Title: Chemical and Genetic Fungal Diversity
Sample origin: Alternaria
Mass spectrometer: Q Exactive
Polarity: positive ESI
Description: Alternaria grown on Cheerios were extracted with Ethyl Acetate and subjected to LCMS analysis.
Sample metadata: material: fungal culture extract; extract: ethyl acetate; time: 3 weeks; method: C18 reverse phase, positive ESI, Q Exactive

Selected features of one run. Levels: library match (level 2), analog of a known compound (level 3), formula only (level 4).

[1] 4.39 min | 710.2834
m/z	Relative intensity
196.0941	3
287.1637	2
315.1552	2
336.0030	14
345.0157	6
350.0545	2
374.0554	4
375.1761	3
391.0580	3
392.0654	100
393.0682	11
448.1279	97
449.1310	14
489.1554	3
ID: Not annotated.

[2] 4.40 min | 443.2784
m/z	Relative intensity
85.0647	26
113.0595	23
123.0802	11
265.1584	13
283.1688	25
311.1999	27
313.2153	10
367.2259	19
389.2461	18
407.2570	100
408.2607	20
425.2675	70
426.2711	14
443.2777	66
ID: Ion formula C27H39O5+; adduct and structure open.

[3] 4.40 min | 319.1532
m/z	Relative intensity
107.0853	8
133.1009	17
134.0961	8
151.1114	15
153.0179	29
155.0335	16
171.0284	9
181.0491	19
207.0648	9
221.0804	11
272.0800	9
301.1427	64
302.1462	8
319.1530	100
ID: Ion formula C18H23O5+; adduct and structure open.

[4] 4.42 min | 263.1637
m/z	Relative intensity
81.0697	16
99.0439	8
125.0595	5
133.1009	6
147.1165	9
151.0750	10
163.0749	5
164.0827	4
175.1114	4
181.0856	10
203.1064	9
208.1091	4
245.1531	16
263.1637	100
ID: Ion formula C16H23O3+; adduct and structure open.

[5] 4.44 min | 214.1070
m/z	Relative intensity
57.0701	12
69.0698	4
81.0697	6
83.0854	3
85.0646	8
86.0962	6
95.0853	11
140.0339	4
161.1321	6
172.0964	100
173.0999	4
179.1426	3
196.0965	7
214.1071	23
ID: Ion formula C10H16NO4+; adduct and structure open. May be an in-source fragment.

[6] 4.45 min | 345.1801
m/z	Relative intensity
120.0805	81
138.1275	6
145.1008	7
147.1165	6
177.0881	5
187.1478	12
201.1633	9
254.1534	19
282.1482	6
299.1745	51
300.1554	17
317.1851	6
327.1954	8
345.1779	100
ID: No annotation.

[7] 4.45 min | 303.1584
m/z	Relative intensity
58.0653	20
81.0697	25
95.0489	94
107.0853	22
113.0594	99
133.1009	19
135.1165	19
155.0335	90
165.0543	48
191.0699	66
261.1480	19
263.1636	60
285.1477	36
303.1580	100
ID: Ion formula C18H23O4+; adduct and structure open.

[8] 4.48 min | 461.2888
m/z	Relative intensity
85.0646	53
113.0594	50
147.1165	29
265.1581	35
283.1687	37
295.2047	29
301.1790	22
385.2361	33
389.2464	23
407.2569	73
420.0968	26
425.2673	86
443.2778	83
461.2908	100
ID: Ion formula C27H41O6+; adduct and structure open.

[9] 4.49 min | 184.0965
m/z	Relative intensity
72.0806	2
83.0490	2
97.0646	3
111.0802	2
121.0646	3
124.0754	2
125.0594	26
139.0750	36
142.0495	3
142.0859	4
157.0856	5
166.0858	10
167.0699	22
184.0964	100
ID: Ion C9H14NO3+, likely [M+H]+ of C9H13NO3; structure open.
Ranked candidates for C9H13NO3 [M+H]+: 3-Aipta, CC(=O)C1=C(O)C(C(C)C)NC1=O: 0.15; other: 0.85

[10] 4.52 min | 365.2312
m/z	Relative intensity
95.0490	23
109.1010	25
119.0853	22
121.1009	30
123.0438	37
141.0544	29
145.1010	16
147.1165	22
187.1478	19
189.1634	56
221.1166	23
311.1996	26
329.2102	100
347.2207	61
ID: Ion formula C21H33O5+; adduct and structure open.

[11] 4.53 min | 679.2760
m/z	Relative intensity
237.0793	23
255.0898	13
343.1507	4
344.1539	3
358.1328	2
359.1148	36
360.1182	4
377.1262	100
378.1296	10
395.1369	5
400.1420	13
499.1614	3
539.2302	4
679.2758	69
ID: Unknown.

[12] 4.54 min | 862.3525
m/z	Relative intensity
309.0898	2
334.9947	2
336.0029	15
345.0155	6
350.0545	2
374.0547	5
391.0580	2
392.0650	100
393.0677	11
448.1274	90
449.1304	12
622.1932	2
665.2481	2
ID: Not annotated.

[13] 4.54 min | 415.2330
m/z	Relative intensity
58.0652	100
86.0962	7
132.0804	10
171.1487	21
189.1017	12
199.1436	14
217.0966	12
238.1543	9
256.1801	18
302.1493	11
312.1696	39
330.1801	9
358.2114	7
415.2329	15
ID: Neutral formula C22H30N4O4 ([M+H]+); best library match Tentoxin, SMILES CC(C)CC1NC(=O)C(C)N(C)C(=O)CNC(=O)C(=Cc2ccccc2)N(C)C1=O. Stereochemistry is not determined.

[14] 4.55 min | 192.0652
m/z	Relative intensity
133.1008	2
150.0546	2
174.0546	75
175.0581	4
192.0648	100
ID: Ion formula C10H10NO3+; adduct and structure open.

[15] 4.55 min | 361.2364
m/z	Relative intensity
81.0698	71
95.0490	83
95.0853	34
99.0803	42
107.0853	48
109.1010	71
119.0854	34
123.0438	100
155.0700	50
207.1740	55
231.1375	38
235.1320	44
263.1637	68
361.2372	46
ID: Ion formula C22H33O4+; adduct and structure open.

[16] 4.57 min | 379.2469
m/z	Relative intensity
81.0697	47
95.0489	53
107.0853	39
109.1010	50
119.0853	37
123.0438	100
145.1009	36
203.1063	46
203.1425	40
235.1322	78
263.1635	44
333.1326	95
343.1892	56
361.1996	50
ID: Ion formula C22H35O5+; adduct and structure open.

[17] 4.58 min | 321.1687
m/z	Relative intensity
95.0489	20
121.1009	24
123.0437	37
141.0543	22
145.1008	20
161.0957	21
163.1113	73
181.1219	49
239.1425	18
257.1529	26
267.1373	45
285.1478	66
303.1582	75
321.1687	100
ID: Ion formula C18H25O5+; adduct and structure open.

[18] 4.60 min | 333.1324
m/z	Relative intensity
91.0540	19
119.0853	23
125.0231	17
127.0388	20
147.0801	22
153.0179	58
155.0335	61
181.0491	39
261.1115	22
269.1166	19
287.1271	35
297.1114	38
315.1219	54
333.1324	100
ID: Ion formula C18H21O6+; adduct and structure open.

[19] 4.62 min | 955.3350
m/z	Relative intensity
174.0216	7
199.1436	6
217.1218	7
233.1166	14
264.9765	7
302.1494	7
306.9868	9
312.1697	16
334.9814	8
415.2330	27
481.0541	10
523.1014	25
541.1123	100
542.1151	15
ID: No annotation.

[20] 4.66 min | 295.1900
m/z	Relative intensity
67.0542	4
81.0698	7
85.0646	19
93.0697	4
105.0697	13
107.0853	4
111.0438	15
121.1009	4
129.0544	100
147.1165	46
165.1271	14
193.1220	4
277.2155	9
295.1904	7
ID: Ion formula C17H27O4+; adduct and structure open.

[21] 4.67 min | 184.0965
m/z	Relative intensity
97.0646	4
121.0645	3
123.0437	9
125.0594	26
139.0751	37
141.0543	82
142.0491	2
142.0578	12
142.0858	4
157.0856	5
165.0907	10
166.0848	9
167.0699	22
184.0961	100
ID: Ion formula C9H14NO3+; adduct and structure open.

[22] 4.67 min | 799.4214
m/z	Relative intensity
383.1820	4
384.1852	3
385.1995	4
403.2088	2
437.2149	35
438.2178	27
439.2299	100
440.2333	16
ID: No annotation.

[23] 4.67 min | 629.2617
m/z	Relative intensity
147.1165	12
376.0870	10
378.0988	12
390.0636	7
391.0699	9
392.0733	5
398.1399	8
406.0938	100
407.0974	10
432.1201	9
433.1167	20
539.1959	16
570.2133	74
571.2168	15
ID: Unassigned.

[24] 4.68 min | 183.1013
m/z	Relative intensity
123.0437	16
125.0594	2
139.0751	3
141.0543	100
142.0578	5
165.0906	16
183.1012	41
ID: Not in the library, but it fragments like 2-Methyl-5-(prop-1-en-2-yl)cyclohex-3-enone (C=C(C)C1C=CC(C)C(=O)C1) offset by +31.9898 = +O2. Ion C10H15O3+, neutral C10H14O3. Likely change: two more oxygens. Treat the relationship as a lead only.

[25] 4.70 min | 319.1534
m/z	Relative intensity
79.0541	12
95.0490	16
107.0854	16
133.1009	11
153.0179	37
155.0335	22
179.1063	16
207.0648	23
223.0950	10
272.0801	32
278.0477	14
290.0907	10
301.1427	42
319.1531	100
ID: Ion C18H23O5+, likely [M+H]+ of C18H22O5; structure open.

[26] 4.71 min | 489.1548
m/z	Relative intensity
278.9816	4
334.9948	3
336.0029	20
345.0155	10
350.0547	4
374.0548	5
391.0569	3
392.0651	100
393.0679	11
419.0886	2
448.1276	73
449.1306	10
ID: Unassigned.

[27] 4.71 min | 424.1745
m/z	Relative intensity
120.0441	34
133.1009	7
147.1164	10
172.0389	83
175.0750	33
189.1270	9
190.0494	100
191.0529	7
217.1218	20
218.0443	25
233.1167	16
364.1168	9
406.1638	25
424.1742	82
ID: Ion formula C24H26NO6+; adduct and structure open.

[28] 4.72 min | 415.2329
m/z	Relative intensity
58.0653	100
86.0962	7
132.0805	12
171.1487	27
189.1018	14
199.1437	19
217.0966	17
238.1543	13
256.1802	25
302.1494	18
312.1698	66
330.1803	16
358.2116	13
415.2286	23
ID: [M+H]+ of Tentoxin (C22H30N4O4); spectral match. CC(C)CC1NC(=O)C(C)N(C)C(=O)CNC(=O)C(=Cc2ccccc2)N(C)C1=O A positional isomer or stereoisomer could give the same spectrum.

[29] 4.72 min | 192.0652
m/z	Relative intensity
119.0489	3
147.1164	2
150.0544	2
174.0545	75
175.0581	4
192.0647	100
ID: Ion formula C10H10NO3+; adduct and structure open.

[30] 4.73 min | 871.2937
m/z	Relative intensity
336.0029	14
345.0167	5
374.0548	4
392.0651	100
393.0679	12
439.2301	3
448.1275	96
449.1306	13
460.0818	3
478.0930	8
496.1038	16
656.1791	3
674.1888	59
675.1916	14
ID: No confident match or formula.

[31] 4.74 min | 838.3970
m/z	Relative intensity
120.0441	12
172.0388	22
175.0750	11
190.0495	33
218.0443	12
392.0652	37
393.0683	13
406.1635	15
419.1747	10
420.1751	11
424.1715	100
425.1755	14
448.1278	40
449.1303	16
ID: Not annotated.

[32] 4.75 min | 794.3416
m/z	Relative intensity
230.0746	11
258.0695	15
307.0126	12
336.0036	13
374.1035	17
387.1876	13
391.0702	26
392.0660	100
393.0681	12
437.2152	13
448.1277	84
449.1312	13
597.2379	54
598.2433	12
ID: No confident match or formula.

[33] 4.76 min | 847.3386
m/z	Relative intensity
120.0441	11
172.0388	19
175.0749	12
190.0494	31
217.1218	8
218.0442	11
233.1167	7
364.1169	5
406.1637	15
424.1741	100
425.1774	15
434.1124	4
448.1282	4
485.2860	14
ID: No confident match or formula.
